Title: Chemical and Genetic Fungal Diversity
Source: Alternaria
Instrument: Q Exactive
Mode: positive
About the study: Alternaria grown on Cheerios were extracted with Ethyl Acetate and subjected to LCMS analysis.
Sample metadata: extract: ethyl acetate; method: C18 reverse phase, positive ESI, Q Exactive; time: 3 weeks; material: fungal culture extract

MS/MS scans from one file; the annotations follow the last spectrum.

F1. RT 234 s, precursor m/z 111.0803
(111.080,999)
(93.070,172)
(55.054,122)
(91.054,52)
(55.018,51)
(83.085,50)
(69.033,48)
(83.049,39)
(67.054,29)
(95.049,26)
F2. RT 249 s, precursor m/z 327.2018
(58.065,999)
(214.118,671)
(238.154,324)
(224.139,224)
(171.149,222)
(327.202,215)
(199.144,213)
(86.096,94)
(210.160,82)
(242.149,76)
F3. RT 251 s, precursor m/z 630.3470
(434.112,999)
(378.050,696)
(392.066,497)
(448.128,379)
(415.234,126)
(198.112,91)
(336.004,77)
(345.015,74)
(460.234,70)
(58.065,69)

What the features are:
F1 (111.0803): The ion is C7H11O+. Confidence 1.00.
F2 (327.2018): Likely formula C15H26N4O4 ([M+H]+, ion C15H27N4O4+).
F3 (630.3470): Unassigned.
